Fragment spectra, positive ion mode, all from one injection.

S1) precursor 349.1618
intense (over 50%): [349.161 [C17H26NaO6+ precursor]	219.135 [C12H20NaO2+ (C5H6O4 lost)]]
moderate (15 to 50%): [247.094 [C12H16NaO4+ (C5H10O2 lost)]	235.021 [C9H8NaO6+ (C8H18 lost)]	207.026 [C8H8NaO5+ (C9H18O lost)]]
faint (up to 15%): [331.188	317.172	264.097	261.182 [C15H26NaO2+ (C2O4 lost)]	256.263	236.029	191.068 [C9H12NaO3+ (C8H14O3 lost)]	135.078 [C7H12NaO+]]
C17H26NaO6+; most likely C17H26O6 as [M+Na]+. No structure assigned. Eluted at 13.7 min.

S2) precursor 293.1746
intense (over 50%): [265.180 [C16H25O3+ (CO lost)]	167.107 [C10H15O2+ (C7H10O2 lost)]]
moderate (15 to 50%): [293.172 [C17H25O4+ precursor]	209.117 [C12H17O3+ (C5H8O lost)]]
faint (up to 15%): [237.112 [C13H17O4+ (C4H8 lost)]	181.049 [C9H9O4+ (C8H16 lost)]	139.112 [C9H15O+ (C8H10O3 lost)]	123.080 [C8H11O+ (C9H14O3 lost)]	121.101 [C9H13+ (C8H12O4 lost)]]
Composition C17H25O4+; not identified further. Eluted at 13.7 min.

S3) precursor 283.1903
intense (over 50%): [237.185 [C15H25O2+ (CH2O2 lost)]]
moderate (15 to 50%): [265.179 [C16H25O3+ (H2O lost)]]
faint (up to 15%): [209.117 [C12H17O3+ (C4H10O lost)]	199.096 [C10H15O4+ (C6H12 lost)]	181.122 [C11H17O2+ (C5H10O2 lost)]	153.091 [C9H13O2+ (C7H14O2 lost)]	151.112 [C10H15O+ (C6H12O3 lost)]	141.054 [C7H9O3+ (C9H18O lost)]	109.101 [C8H13+ (C8H14O4 lost)]	57.070 [C4H9+]]
C16H27O4+; most likely C16H26O4 as [M+H]+. No structure assigned. Eluted at 13.9 min.

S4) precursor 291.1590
intense (over 50%): [291.158 [C17H23O4+ precursor]	273.148 [C17H21O3+ (H2O lost)]	245.153 [C16H21O2+ (CH2O2 lost)]]
moderate (15 to 50%): [263.164 [C16H23O3+ (CO lost)]	231.137 [C15H19O2+ (C2H4O2 lost)]	217.085 [C13H13O3+ (C4H10O lost)]]
faint (up to 15%): [235.096 [C13H15O4+ (C4H8 lost)]	227.143 [C16H19O+ (CH2O2 + H2O lost)]	217.158 [C15H21O+ (C2H2O3 lost)]	203.143 [C14H19O+ (C3H4O3 lost)]	203.106 [C13H15O2+ (C4H8O2 lost)]	193.086 [C11H13O3+ (C6H10O lost)]	191.143	189.091 [C12H13O2+ (C5H10O2 lost)]	185.132 [C14H17+ (C3H6O4 lost)]	173.132	149.096 [C10H13O+ (C7H10O3 lost)]	101.023]
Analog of Terrecyclic Acid (C=C1C(=O)CC2C3CCC(C(=O)O)C12CC3(C)C); mass difference +42.0106, +C2H2O. That gives C17H22O4 ([M+H]+). Likely change: an acetyl group added. The scaffold is a hypothesis. Eluted at 13.9 min.

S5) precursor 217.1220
intense (over 50%): [217.122 [C14H17O2+ precursor]	199.111 [C14H15O+ (H2O lost)]	171.117 [C13H15+ (CH2O2 lost)]	157.101 [C12H13+ (C2H4O2 lost)]	111.044 [C6H7O2+ (C8H10 lost)]]
moderate (15 to 50%): [189.127 [C13H17O+ (CO lost)]	175.111 [C12H15O+ (C2H2O lost)]]
faint (up to 15%): [202.098	174.104	173.132 [C13H17+ (CO2 lost)]	173.096 [C12H13O+ (C2H4O lost)]	161.096 [C11H13O+ (C3H4O lost)]	159.080 [C11H11O+ (C3H6O lost)]	156.093 [C12H12+•]	142.077	131.085 [C10H11+ (C4H6O2 lost)]	119.085 [C9H11+ (C5H6O2 lost)]	83.049 [C5H7O+ (C9H10O lost)]]
Composition C14H17O2+; not identified further. Eluted at 14.0 min.

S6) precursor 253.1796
intense (over 50%): [253.178 [C15H25O3+ precursor]	235.169 [C15H23O2+ (H2O lost)]	217.158 [C15H21O+ (2 H2O lost)]	193.158 [C13H21O+ (C2H4O2 lost)]	177.127 [C12H17O+ (C3H8O2 lost)]	175.148 [C13H19+ (C2H6O3 lost)]	159.117 [C12H15+ (C3H10O3 lost)]	137.096 [C9H13O+ (C6H12O2 lost)]	135.080 [C9H11O+ (C6H14O2 lost)]	125.096 [C8H13O+ (C7H12O2 lost)]]
moderate (15 to 50%): [197.117	149.132 [C11H17+ (C4H8O3 lost)]	121.101 [C9H13+ (C6H12O3 lost)]	119.085 [C9H11+ (C6H14O3 lost)]	113.059	109.101 [C8H13+ (C7H12O3 lost)]	107.085 [C8H11+ (C7H14O3 lost)]	83.085 [C6H11+ (C9H14O3 lost)]]
Level 3: related to the [M+H-H2O]+ ion of 5-hydroxyculmorin, CC1(C)C(O)CCC2(C)C3C(O)CC2(C)C(O)C31, with +O (+15.9949 Da). That gives C15H25O3+. The link is tentative. Eluted at 14.0 min.

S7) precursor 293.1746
intense (over 50%): [275.164 [C17H23O3+ (H2O lost)]	247.169 [C16H23O2+ (CH2O2 lost)]]
moderate (15 to 50%): [293.174 [C17H25O4+ precursor]	219.101 [C13H15O3+ (C4H10O lost)]	191.106 [C12H15O2+ (C5H10O2 lost)]]
faint (up to 15%): [265.179 [C16H25O3+ (CO lost)]	257.153 [C17H21O2+ (2 H2O lost)]	237.111 [C13H17O4+ (C4H8 lost)]	233.153 [C15H21O2+ (C2H4O2 lost)]	229.158 [C16H21O+ (CH2O2 + H2O lost)]	215.143 [C15H19O+ (C2H6O3 lost)]	201.091	187.148 [C14H19+ (C3H6O4 lost)]	177.091 [C11H13O2+ (C6H12O2 lost)]	173.096 [C12H13O+ (C5H12O3 lost)]	137.096 [C9H13O+ (C8H12O3 lost)]	123.080 [C8H11O+ (C9H14O3 lost)]	101.023 [C4H5O3+ (C13H20O lost)]]
Composition C17H25O4+; not identified further. Eluted at 14.1 min.

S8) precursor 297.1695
intense (over 50%): [251.164 [C15H23O3+ (CH2O2 lost)]	195.101 [C11H15O3+ (C5H10O2 lost)]]
moderate (15 to 50%): [223.096 [C12H15O4+ (C4H10O lost)]	205.085	177.091 [C11H13O2+ (C5H12O3 lost)]]
faint (up to 15%): [297.167 [C16H25O5+ precursor]	279.158 [C16H23O4+ (H2O lost)]	241.106 [C12H17O5+ (C4H8 lost)]	233.153 [C15H21O2+ (CH2O2 + H2O lost)]	165.054 [C9H9O3+ (C7H16O2 lost)]	159.080 [C11H11O+ (C5H14O4 lost)]	149.096 [C10H13O+ (C6H12O4 lost)]	137.060 [C8H9O2+ (C8H16O3 lost)]	135.080 [C9H11O+ (C7H14O4 lost)]	121.064 [C8H9O+ (C8H16O4 lost)]	57.070 [C4H9+]]
Composition C16H25O5+; not identified further. Eluted at 14.2 min.

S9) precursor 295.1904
intense (over 50%): [193.122 [C12H17O2+ (C5H10O2 lost)]]
moderate (15 to 50%): [277.179 [C17H25O3+ (H2O lost)]	249.185 [C16H25O2+ (CH2O2 lost)]	221.117 [C13H17O3+ (C4H10O lost)]	183.065 [C9H11O4+ (C8H16 lost)]	179.106 [C11H15O2+ (C6H12O2 lost)]	175.112 [C12H15O+ (C5H12O3 lost)]	165.055 [C9H9O3+ (C8H18O lost)]	137.060 [C8H9O2+ (C9H18O2 lost)]	83.085 [C6H11+]]
faint (up to 15%): [267.195 [C16H27O3+ (CO lost)]	239.128 [C13H19O4+ (C4H8 lost)]	211.133 [C12H19O3+ (C5H8O lost)]	167.106 [C10H15O2+ (C7H12O2 lost)]	133.101 [C10H13+ (C7H14O4 lost)]	123.044 [C7H7O2+ (C10H20O2 lost)]	101.023 [C4H5O3+ (C13H22O lost)]	57.070 [C4H9+]]
Composition C17H27O4+; not identified further. Eluted at 14.3 min.

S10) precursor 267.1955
intense (over 50%): [267.195 [C16H27O3+ precursor]	197.117 [C11H17O3+ (C5H10 lost)]	193.122 [C12H17O2+ (C4H10O lost)]	179.106 [C11H15O2+ (C5H12O lost)]	101.023 [C4H5O3+ (C12H22 lost)]]
moderate (15 to 50%): [221.190 [C15H25O+ (CH2O2 lost)]	211.133 [C12H19O3+ (C4H8 lost)]	161.096	151.112 [C10H15O+ (C6H12O2 lost)]	137.096 [C9H13O+ (C7H14O2 lost)]	133.101 [C10H13+ (C6H14O3 lost)]	119.085 [C9H11+ (C7H16O3 lost)]	111.117 [C8H15+ (C8H12O3 lost)]	97.101 [C7H13+ (C9H14O3 lost)]	83.085 [C6H11+ (C10H16O3 lost)]]
faint (up to 15%): [165.127 [C11H17O+ (C5H10O2 lost)]	147.117 [C11H15+ (C5H12O3 lost)]	57.070 [C4H9+]]
Composition C16H27O3+; not identified further. Eluted at 14.3 min.

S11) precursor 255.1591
intense (over 50%): [199.096 [C10H15O4+ (C4H8 lost)]	181.086 [C10H13O3+ (C4H10O lost)]]
moderate (15 to 50%): [143.034 [C6H7O4+ (C8H16 lost)]	125.023 [C6H5O3+ (C8H18O lost)]]
faint (up to 15%): [167.143 [C11H19O+ (C3H4O3 lost)]	153.091 [C9H13O2+ (C5H10O2 lost)]	57.070 [C4H9+ (C10H14O4 lost)]]
C14H23O4+; most likely C14H22O4 as [M+H]+. No structure assigned. Eluted at 14.3 min.
Ranked candidates for C14H22O4 [M+H]+: 0.06 dibutyl hex-3-ynedioate, CCCCOC(=O)CC#CCC(=O)OCCCC; 0.05 dibutyl 2,3-dimethylidenebutanedioate, C=C(C(=C)C(=O)OCCCC)C(=O)OCCCC; 0.89 none of these

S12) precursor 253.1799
intense (over 50%): [253.179 [C15H25O3+ precursor]	197.117 [C11H17O3+ (C4H8 lost)]]
moderate (15 to 50%): [141.055 [C7H9O3+ (C8H16 lost)]	121.101 [C9H13+ (C6H12O3 lost)]]
faint (up to 15%): [235.168 [C15H23O2+ (H2O lost)]	208.097	207.138 [C13H19O2+ (C2H6O lost)]	207.101	193.158 [C13H21O+ (C2H4O2 lost)]	177.126 [C12H17O+ (C3H8O2 lost)]	167.033	153.091 [C9H13O2+ (C6H12O lost)]	149.132 [C11H17+ (C4H8O3 lost)]	137.096 [C9H13O+ (C6H12O2 lost)]	125.096 [C8H13O+ (C7H12O2 lost)]	123.080 [C8H11O+ (C7H14O2 lost)]	109.101 [C8H13+ (C7H12O3 lost)]	107.085 [C8H11+ (C7H14O3 lost)]]
Composition C15H25O3+; not identified further. Eluted at 14.5 min.

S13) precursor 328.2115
intense (over 50%): [176.128 [C8H18NO3+ (C9H12O2 lost)]	158.117 [C8H16NO2+ (C9H14O3 lost)]]
moderate (15 to 50%): [275.164 [C17H23O3+ (2 H2O + NH3 lost)]	247.169 [C16H23O2+ (CH7NO3 lost)]	229.158 [C16H21O+ (CH9NO4 lost)]	149.096 [C10H13O+ (C7H17NO4 lost)]	140.107]
faint (up to 15%): [310.237	293.174 [C17H25O4+ (H2O + NH3 lost)]	257.153 [C17H21O2+ (H9NO3 lost)]	219.101	201.164 [C15H21+ (C2H9NO5 lost)]	191.106	141.091 [C8H13O2+ (C9H17NO3 lost)]	135.117 [C10H15+ (C7H15NO5 lost)]	123.080 [C8H11O+]	107.085 [C8H11+]	95.085 [C7H11+]]
Composition C17H30NO5+; not identified further. Eluted at 14.5 min.

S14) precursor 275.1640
intense (over 50%): [275.164 [C17H23O3+ precursor]	229.158 [C16H21O+ (CH2O2 lost)]	149.096 [C10H13O+ (C7H10O2 lost)]]
moderate (15 to 50%): [257.153 [C17H21O2+ (H2O lost)]	233.117	219.101 [C13H15O3+ (C4H8 lost)]	215.143 [C15H19O+ (C2H4O2 lost)]	201.164 [C15H21+ (C2H2O3 lost)]	165.091 [C10H13O2+ (C7H10O lost)]]
faint (up to 15%): [247.169 [C16H23O2+ (CO lost)]	191.107 [C12H15O2+ (C5H8O lost)]	187.148 [C14H19+ (C3H4O3 lost)]	187.112 [C13H15O+ (C4H8O2 lost)]	175.111 [C12H15O+ (C5H8O2 lost)]	163.075	137.096	123.080 [C8H11O+ (C9H12O2 lost)]	121.101 [C9H13+ (C8H10O3 lost)]]
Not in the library, but it fragments like Terrecyclic Acid (C=C1C(=O)CC2C3CCC(C(=O)O)C12CC3(C)C) offset by +26.0157 = +C2H2. Likely C17H22O3, observed as [M+H]+. The link is tentative. Co-elutes with S13, which gives this ion as a fragment: possibly formed in the source. Eluted at 14.6 min.

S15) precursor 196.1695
intense (over 50%): [196.169 [C12H22NO+ precursor]	140.107 [C8H14NO+ (C4H8 lost)]]
moderate (15 to 50%): [84.044 [C4H6NO+ (C8H16 lost)]]
C12H22NO+; most likely C12H21NO as [M+H]+. No structure assigned. Eluted at 14.6 min.

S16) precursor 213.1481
intense (over 50%): [213.148 [C12H21O3+ precursor]]
moderate (15 to 50%): [139.075 [C8H11O2+ (C4H10O lost)]]
faint (up to 15%): [177.163	167.143 [C11H19O+ (CH2O2 lost)]	157.086 [C8H13O3+ (C4H8 lost)]	157.049	137.132 [C10H17+ (C2H4O3 lost)]	135.117 [C10H15+ (C2H6O3 lost)]	125.096 [C8H13O+ (C4H8O2 lost)]	125.059 [C7H9O2+ (C5H12O lost)]	121.101 [C9H13+ (C3H8O3 lost)]	109.101 [C8H13+ (C4H8O3 lost)]	95.085 [C7H11+ (C5H10O3 lost)]	57.070 [C4H9+ (C8H12O3 lost)]]
Composition C12H21O3+; not identified further. Eluted at 14.8 min.

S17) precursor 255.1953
intense (over 50%): [237.184 [C15H25O2+ (H2O lost)]	219.174 [C15H23O+ (2 H2O lost)]	191.179 [C14H23+ (CH2O2 + H2O lost)]	179.143 [C12H19O+ (C3H8O2 lost)]	177.163 [C13H21+ (C2H6O3 lost)]	161.132 [C12H17+ (C3H10O3 lost)]	121.101 [C9H13+ (C6H14O3 lost)]	109.101 [C8H13+ (C7H14O3 lost)]]
moderate (15 to 50%): [201.163 [C15H21+ (3 H2O lost)]	199.096	181.086	177.127 [C12H17O+ (C3H10O2 lost)]	175.148 [C13H19+ (C2H8O3 lost)]	151.112 [C10H15O+ (C5H12O2 lost)]	137.096 [C9H13O+ (C6H14O2 lost)]	135.117 [C10H15+ (C5H12O3 lost)]	107.085 [C8H11+ (C7H16O3 lost)]	95.085 [C7H11+ (C8H16O3 lost)]]
Composition C15H27O3+; not identified further. Eluted at 14.8 min.

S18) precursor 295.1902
intense (over 50%): [277.179 [C17H25O3+ (H2O lost)]	221.117 [C13H17O3+ (C4H10O lost)]]
moderate (15 to 50%): [295.190 [C17H27O4+ precursor]	249.185 [C16H25O2+ (CH2O2 lost)]	203.106	179.106 [C11H15O2+ (C6H12O2 lost)]	175.112 [C12H15O+ (C5H12O3 lost)]	133.101 [C10H13+ (C7H14O4 lost)]]
faint (up to 15%): [278.183	231.174 [C16H23O+ (CH2O2 + H2O lost)]	222.120	203.179 [C15H23+ (C2H4O4 lost)]	193.122 [C12H17O2+ (C5H10O2 lost)]	161.096 [C11H13O+ (C6H14O3 lost)]	149.096 [C10H13O+ (C7H14O3 lost)]	147.117 [C11H15+ (C6H12O4 lost)]	119.085 [C9H11+ (C8H16O4 lost)]	111.080 [C7H11O+ (C10H16O3 lost)]]
C17H27O4+; most likely C17H26O4 as [M+H]+. No structure assigned. Eluted at 14.9 min.
Ranked candidates for C17H26O4 [M+H]+: 0.15 CC(C)(C)C1=CC(O)(CCC(=O)O)C=C(C(C)(C)C)C1=O; 0.85 none of these

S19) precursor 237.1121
intense (over 50%): [209.117 [C12H17O3+ (CO lost)]	181.050 [C9H9O4+ (C4H8 lost)]]
moderate (15 to 50%): [237.112 [C13H17O4+ precursor]	219.102 [C13H15O3+ (H2O lost)]	191.107 [C12H15O2+ (CH2O2 lost)]	153.055 [C8H9O3+ (C5H8O lost)]	111.044 [C6H7O2+ (C7H10O2 lost)]]
faint (up to 15%): [195.102 [C11H15O3+ (C2H2O lost)]	181.122 [C11H17O2+ (C2O2 lost)]	163.112 [C11H15O+ (C2H2O3 lost)]	163.039 [C9H7O3+ (C4H10O lost)]	139.039 [C7H7O3+ (C6H10O lost)]	135.044 [C8H7O2+ (C5H10O2 lost)]	129.055 [C6H9O3+ (C7H8O lost)]	125.060 [C7H9O2+ (C6H8O2 lost)]	125.023 [C6H5O3+ (C7H12O lost)]	111.080 [C7H11O+ (C6H6O3 lost)]	57.070 [C4H9+ (C9H8O4 lost)]]
Composition C13H17O4+; not identified further. Eluted at 15.0 min.

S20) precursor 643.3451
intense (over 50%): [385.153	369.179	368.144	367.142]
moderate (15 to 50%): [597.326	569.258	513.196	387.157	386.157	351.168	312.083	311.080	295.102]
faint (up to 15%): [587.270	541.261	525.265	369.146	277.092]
No annotation. Eluted at 15.0 min.

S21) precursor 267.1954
intense (over 50%): [267.195 [C16H27O3+ precursor]	193.122 [C12H17O2+ (C4H10O lost)]	179.106 [C11H15O2+ (C5H12O lost)]]
moderate (15 to 50%): [221.190 [C15H25O+ (CH2O2 lost)]	211.133 [C12H19O3+ (C4H8 lost)]	197.117 [C11H17O3+ (C5H10 lost)]	151.111 [C10H15O+ (C6H12O2 lost)]	133.101 [C10H13+ (C6H14O3 lost)]	119.085 [C9H11+ (C7H16O3 lost)]	111.116 [C8H15+ (C8H12O3 lost)]	101.023 [C4H5O3+ (C12H22 lost)]	97.101 [C7H13+ (C9H14O3 lost)]	83.085 [C6H11+ (C10H16O3 lost)]]
faint (up to 15%): [249.184 [C16H25O2+ (H2O lost)]	161.096	147.117 [C11H15+ (C5H12O3 lost)]	137.096 [C9H13O+ (C7H14O2 lost)]	109.101 [C8H13+ (C8H14O3 lost)]]
Composition C16H27O3+; not identified further. Eluted at 15.1 min.

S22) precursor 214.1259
intense (over 50%): [102.000 [C3H4NOS+ (C8H16 lost)]]
moderate (15 to 50%): [214.126 [C11H20NOS+ precursor]]
faint (up to 15%): [71.085 [C5H11+ (*CCCCC)]	57.070 [C4H9+ (*CCCC)]]
C11H19NOS, seen as [M+H]+; assigned to Octhilinone, CCCCCCCCn1sccc1=O. Eluted at 15.2 min.
Ranked candidates for C11H19NOS [M+H]+: 0.97 Octhilinone, CCCCCCCCn1sccc1=O; 0.03 none of these

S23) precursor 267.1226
intense (over 50%): [107.049 [C7H7O+ (C7H12O4 lost)]]
moderate (15 to 50%): [267.122 [C14H19O5+ precursor]]
faint (up to 15%): [161.081 [C7H13O4+ (C7H6O lost)]	159.080 [C11H11O+ (C3H8O4 lost)]	101.059 [C5H9O2+ (C9H10O3 lost)]	83.049 [C5H7O+ (C9H12O4 lost)]	71.049 [C4H7O+ (C10H12O4 lost)]]
Composition C14H19O5+; not identified further. Eluted at 15.6 min.

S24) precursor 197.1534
intense (over 50%): [197.153 [C12H21O2+ precursor]	141.091 [C8H13O2+ (C4H8 lost)]]
moderate (15 to 50%): [151.148 [C11H19+ (CH2O2 lost)]	57.070 [C4H9+ (C8H12O2 lost)]]
faint (up to 15%): [179.107	155.143 [C10H19O+ (C2H2O lost)]	137.132 [C10H17+ (C2H4O2 lost)]	123.080 [C8H11O+ (C4H10O lost)]	95.085 [C7H11+ (C5H10O2 lost)]]
Composition C12H21O2+; not identified further. Eluted at 15.6 min.

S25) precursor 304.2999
intense (over 50%): [304.300 [C21H38N+ precursor]	212.237 [C14H30N+ (C7H8 lost)]]
moderate (15 to 50%): [91.054 [C7H7+]]
faint (up to 15%): [213.241	92.057	58.065 [C3H8N+]]
[M]+ of C21H38N: Benzododecinium, CCCCCCCCCCCC[N+](C)(C)Cc1ccccc1, or an isomer much like it. Class: Benzene and substituted derivatives. Eluted at 15.6 min.
Ranked candidates for C21H38N [M]+: 0.94 Benzododecinium, CCCCCCCCCCCC[N+](C)(C)Cc1ccccc1; 0.06 none of these

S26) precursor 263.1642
intense (over 50%): [263.164 [C16H23O3+ precursor]]
moderate (15 to 50%): [207.101 [C12H15O3+ (C4H8 lost)]	147.080 [C10H11O+ (C6H12O2 lost)]]
faint (up to 15%): [245.153 [C16H21O2+ (H2O lost)]	229.122 [C15H17O2+ (CH6O lost)]	203.143 [C14H19O+ (C2H4O2 lost)]	189.091 [C12H13O2+ (C4H10O lost)]	165.091 [C10H13O2+ (C6H10O lost)]	123.080 [C8H11O+ (C8H12O2 lost)]	57.070 [C4H9+]]
C16H23O3+; most likely C16H22O3 as [M+H]+. No structure assigned. Eluted at 15.6 min.

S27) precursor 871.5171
intense (over 50%): [203.139 [C9H19N2O3+]	196.096 [C10H14NO3+]	195.112 [C10H15N2O2+]	150.091 [C9H12NO+]]
moderate (15 to 50%): [436.316 [C24H42N3O4+]	365.242 [C20H33N2O4+]	291.134	266.186 [C14H24N3O2+]	224.200 [C14H26NO+]	213.123 [C10H17N2O3+]	185.128 [C9H17N2O2+]	149.107 [C9H13N2+]	72.080 [C4H10N+]]
faint (up to 15%): [252.195 [C15H26NO2+]	186.112 [C9H16NO3+]	178.085 [C10H12NO2+]	167.118 [C9H15N2O+]	96.044 [C5H6NO+]]
C45H71N6O11+; most likely C45H70N6O11 as [M+H]+. No structure assigned. Eluted at 15.6 min.
Ranked candidates for C45H70N6O11 [M+H]+: 0.29 Thalabetaospiramide E, CCCCCCC=CCC(=O)NC(C(=O)NC(CO)C(O)CC(=O)NC(C(=O)NC1C=CC(=O)NC(C(C)C)C(=O)N(C)C(Cc2ccc(O)cc2)C(=O)OC1)C(C)C)C(C)C; 0.71 none of these

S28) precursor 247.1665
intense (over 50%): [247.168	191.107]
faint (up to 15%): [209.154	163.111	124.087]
Not annotated. Eluted at 15.7 min.

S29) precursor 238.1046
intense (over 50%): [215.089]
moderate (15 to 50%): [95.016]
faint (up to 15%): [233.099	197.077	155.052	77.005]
No confident match or formula. Eluted at 15.7 min.

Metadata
Mass spectrometer: LTQ Orbitrap Elite
Study design: Non-targeted LC-MS/MS of the exometabolome of an Ostreopsis dinoflagellate culture. Supernatant was extracted on PPL cartridges at pH 2 and pH 8 and compared with blanks and a palytoxin standard.
Run type: blank
Title: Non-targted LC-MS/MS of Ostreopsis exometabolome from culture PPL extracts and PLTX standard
